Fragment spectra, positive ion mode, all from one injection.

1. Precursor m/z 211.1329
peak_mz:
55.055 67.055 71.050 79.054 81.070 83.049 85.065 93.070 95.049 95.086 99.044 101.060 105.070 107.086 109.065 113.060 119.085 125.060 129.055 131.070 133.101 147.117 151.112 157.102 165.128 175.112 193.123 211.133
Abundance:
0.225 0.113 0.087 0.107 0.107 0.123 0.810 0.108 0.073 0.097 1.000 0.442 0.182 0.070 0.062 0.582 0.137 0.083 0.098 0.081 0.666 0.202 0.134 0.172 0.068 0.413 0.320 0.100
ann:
[C4H7+ loss of C8H12O3] [C5H7+ loss of C7H12O3] [C4H7O+ loss of C8H12O2] [C6H7+ loss of C6H12O3] [C6H9+ loss of C6H10O3] [C5H7O+ loss of C7H12O2] [C5H9O+ loss of C7H10O2] [C7H9+ loss of C5H10O3] [C6H7O+ loss of C6H12O2] [C7H11+ loss of C5H8O3] [C5H7O2+ loss of C7H12O] [C5H9O2+ loss of C7H10O] [C8H9+ loss of C4H10O3] [C8H11+ loss of C4H8O3] [C7H9O+ loss of C5H10O2] [C6H9O2+ loss of C6H10O] [C9H11+ loss of C3H8O3] [C7H9O2+ loss of C5H10O] [C6H9O3+ loss of C6H10] [C6H11O3+ loss of C6H8] - [C11H15+ loss of CH2O2 + H2O] [C10H15O+ loss of C2H4O2] [C12H13+ loss of 3 H2O] [C11H17O+ loss of CH2O2] [C12H15O+ loss of 2 H2O] [C12H17O2+ loss of H2O] [C12H19O3+ (precursor)]
-> The ion is C12H19O3+. Confidence 1.00. Observed at 360 s.

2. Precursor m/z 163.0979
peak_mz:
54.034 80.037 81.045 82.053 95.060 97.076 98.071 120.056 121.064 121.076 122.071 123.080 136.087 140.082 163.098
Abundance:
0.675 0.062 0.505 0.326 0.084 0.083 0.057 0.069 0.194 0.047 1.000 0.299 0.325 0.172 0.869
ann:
[C3H4N+ loss of C5H7N3] - [C4H5N2+ loss of C4H6N2] - [C5H7N2+ loss of C3H4N2] [C5H9N2+ loss of C3H2N2] [C4H8N3+ loss of C4H3N] [C6H6N3+ loss of C2H5N] [C6H7N3+•] [C7H9N2+ loss of CH2N2] [C6H8N3+ loss of C2H3N] - [C7H10N3+ loss of HCN] - [C8H11N4+ (precursor)]
-> The ion is C8H11N4+. Confidence 1.00. Observed at 382 s.

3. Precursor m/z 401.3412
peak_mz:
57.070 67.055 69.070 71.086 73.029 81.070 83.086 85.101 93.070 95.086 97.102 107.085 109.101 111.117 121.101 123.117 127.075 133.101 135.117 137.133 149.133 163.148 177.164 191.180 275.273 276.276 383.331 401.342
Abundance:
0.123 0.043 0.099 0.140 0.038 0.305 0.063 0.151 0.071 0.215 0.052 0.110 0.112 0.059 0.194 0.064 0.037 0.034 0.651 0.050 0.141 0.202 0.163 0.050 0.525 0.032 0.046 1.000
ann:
[C4H9+] [C5H7+] [C5H9+] [C5H11+] [C3H5O2+] [C6H9+] [C6H11+] [C6H13+] [C7H9+] [C7H11+] [C7H13+] [C8H11+] [C8H13+] [C8H15+] - [C9H15+] [C7H11O2+] - [C10H15+] [C10H17+] [C11H17+] [C12H19+] [C13H21+] [C14H23+] [C20H35+ loss of C7H10O2] - [C27H43O+ loss of H2O] [C27H45O2+ (precursor)]
-> The ion is C27H45O2+. Confidence 1.00. Observed at 376 s.

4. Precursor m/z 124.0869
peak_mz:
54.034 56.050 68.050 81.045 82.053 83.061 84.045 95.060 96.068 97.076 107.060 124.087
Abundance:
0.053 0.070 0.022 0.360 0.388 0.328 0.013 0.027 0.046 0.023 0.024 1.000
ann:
[C3H4N+ loss of C3H6N2] [C3H6N+ loss of C3H4N2] [C4H6N+ loss of C2H4N2] [C4H5N2+ loss of C2H5N] - [C4H7N2+ loss of C2H3N] - [C5H7N2+ loss of CH3N] - [C5H9N2+ loss of HCN] [C6H7N2+ loss of NH3] [C6H10N3+ (precursor)]
-> The ion is C6H10N3+. Confidence 1.00. Observed at 380 s.

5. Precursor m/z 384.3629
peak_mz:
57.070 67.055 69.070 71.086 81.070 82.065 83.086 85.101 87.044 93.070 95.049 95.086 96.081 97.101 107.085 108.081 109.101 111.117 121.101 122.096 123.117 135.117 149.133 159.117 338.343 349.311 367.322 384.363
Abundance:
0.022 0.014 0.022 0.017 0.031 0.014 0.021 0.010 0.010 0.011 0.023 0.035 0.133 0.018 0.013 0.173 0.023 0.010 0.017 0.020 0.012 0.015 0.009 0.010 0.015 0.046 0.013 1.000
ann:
[C4H9+] [C5H7+] [C5H9+] [C5H11+] [C6H9+] [C5H8N+] [C6H11+] [C6H13+] - [C7H9+] - [C7H11+] [C6H10N+] [C7H13+] [C8H11+] [C7H10N+] [C8H13+] [C8H15+] - [C8H12N+] [C9H15+] [C10H15+] [C11H17+] [C12H15+] - - - [C27H46N+ (precursor)]
-> Ion C27H46N+, likely [M+H]+ of C27H45N; structure open. Likely class: Steroids and steroid derivatives. Confidence 0.95. Observed at 353 s.
Ranked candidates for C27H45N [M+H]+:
- CC(C)CCCC(C)C1CCC2C3CCC4=CC(=N)CCC4(C)C3CCC12C (in silico) 0.14
- C=C1CCC(N)CC1=CC=C1CCCC2(C)C1CCC2C(C)CCCC(C)C 0.03
- not listed 0.83

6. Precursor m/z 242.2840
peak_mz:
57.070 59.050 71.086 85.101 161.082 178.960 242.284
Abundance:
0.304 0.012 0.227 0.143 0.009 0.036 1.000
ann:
[C4H9+ loss of C12H27N] - [C5H11+ loss of C11H25N] [C6H13+ loss of C10H23N] - - [C16H36N+ (precursor)]
-> The ion is C16H36N+. Likely class: Organonitrogen compounds. Confidence 1.00. Observed at 356 s.

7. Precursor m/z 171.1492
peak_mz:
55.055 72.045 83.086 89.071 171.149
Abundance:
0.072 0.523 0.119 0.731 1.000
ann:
[C4H7+ loss of C5H12N2O] [C3H6NO+ loss of C6H13N] [C6H11+ loss of C3H8N2O] [C3H9N2O+ loss of C6H10] [C9H19N2O+ (precursor)]
-> Ion C9H19N2O+, likely [M+H]+ of C9H18N2O; structure open. Confidence 0.90. Observed at 366 s.
Ranked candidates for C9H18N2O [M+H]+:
- 3-Cyclohexyl-1,1-dimethylurea, CN(C)C(=O)NC1CCCCC1 0.28
- not listed 0.72

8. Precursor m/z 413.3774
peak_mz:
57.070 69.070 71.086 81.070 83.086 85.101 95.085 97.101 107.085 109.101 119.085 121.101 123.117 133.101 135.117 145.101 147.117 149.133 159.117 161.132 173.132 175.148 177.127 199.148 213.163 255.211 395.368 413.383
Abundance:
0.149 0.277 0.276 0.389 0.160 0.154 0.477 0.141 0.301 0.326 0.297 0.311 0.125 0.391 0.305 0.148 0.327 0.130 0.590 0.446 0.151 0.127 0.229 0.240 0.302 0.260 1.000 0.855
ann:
[C4H9+] [C5H9+] [C5H11+] [C6H9+] [C6H11+] [C6H13+] [C7H11+] [C7H13+] [C8H11+] [C8H13+] [C9H11+] - [C9H15+] - [C10H15+] [C11H13+] [C11H15+] [C11H17+] [C12H15+] [C12H17+] [C13H17+] [C13H19+] [C12H17O+] [C15H19+] [C16H21+] [C19H27+ loss of C10H22O] [C29H47+ loss of H2O] -
-> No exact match. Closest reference: 7alpha-Hydroxycholesterol, CC(C)CCCC(C)C1CCC2C3C(O)C=C4CC(O)CCC4(C)C3CCC12C ([M+H-H2O]+ 385.3465), shifted by +28.0313 (+C2H4). 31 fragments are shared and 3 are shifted. Ion formula C29H49O+. The scaffold is a hypothesis. Observed at 379 s.

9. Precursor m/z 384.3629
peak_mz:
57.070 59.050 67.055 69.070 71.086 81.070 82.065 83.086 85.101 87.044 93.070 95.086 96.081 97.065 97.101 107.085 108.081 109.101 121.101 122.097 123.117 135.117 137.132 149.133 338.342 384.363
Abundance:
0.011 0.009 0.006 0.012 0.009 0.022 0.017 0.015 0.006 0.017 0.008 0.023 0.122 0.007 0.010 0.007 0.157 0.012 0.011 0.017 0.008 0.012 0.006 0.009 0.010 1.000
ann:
[C4H9+] - [C5H7+] [C5H9+] [C5H11+] [C6H9+] [C5H8N+] [C6H11+] [C6H13+] - [C7H9+] [C7H11+] [C6H10N+] - [C7H13+] [C8H11+] [C7H10N+] [C8H13+] - [C8H12N+] [C9H15+] [C10H15+] [C10H17+] [C11H17+] - [C27H46N+ (precursor)]
-> Ion C27H46N+, likely [M+H]+ of C27H45N; structure open. Likely class: Steroids and steroid derivatives. Confidence 0.95. Observed at 363 s.
Ranked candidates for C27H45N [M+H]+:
- CC(C)CCCC(C)C1CCC2C3CCC4=CC(=N)CCC4(C)C3CCC12C (in silico) 0.14
- C=C1CCC(N)CC1=CC=C1CCCC2(C)C1CCC2C(C)CCCC(C)C 0.03
- not listed 0.83

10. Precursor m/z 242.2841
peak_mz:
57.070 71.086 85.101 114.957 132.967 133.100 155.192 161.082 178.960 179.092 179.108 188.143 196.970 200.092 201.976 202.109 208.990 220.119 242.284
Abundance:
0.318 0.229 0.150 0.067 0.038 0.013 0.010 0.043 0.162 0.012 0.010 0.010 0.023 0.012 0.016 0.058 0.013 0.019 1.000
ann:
[C4H9+ loss of C12H27N] [C5H11+ loss of C11H25N] [C6H13+ loss of C10H23N] - - - - - - - - - - - - - - - [C16H36N+ (precursor)]
-> The ion is C16H36N+. Likely class: Organonitrogen compounds. Confidence 1.00. Observed at 377 s.

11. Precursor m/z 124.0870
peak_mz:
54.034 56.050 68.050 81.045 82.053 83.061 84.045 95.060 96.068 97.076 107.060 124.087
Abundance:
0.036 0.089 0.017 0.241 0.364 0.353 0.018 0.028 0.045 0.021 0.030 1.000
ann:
[C3H4N+ loss of C3H6N2] [C3H6N+ loss of C3H4N2] [C4H6N+ loss of C2H4N2] [C4H5N2+ loss of C2H5N] - [C4H7N2+ loss of C2H3N] - [C5H7N2+ loss of CH3N] - [C5H9N2+ loss of HCN] [C6H7N2+ loss of NH3] [C6H10N3+ (precursor)]
-> The ion is C6H10N3+. Confidence 1.00. Observed at 359 s.

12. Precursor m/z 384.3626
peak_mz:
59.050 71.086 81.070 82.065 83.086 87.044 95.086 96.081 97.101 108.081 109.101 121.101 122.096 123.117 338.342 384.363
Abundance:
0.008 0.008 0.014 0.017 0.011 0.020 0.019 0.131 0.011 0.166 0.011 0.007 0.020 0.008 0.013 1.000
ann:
- [C5H11+] [C6H9+] [C5H8N+] [C6H11+] - [C7H11+] [C6H10N+] [C7H13+] [C7H10N+] [C8H13+] - [C8H12N+] [C9H15+] - [C27H46N+ (precursor)]
-> Ion C27H46N+, likely [M+H]+ of C27H45N; structure open. Likely class: Steroids and steroid derivatives. Confidence 0.97. Observed at 374 s.
Ranked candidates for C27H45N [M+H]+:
- CC(C)CCCC(C)C1CCC2C3CCC4=CC(=N)CCC4(C)C3CCC12C (in silico) 0.17
- not listed 0.83

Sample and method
Species: Homo sapiens
Instrument: Q Exactive
Preparation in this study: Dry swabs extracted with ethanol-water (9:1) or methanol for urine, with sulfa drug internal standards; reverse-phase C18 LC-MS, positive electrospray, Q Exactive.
Material: arm skin
Method: C18 positive ESI, Q Exactive
Clinical group: healthy
Extract: ethanol-water (9:1)
Title: Amerindians UrbanizationGradient
Repository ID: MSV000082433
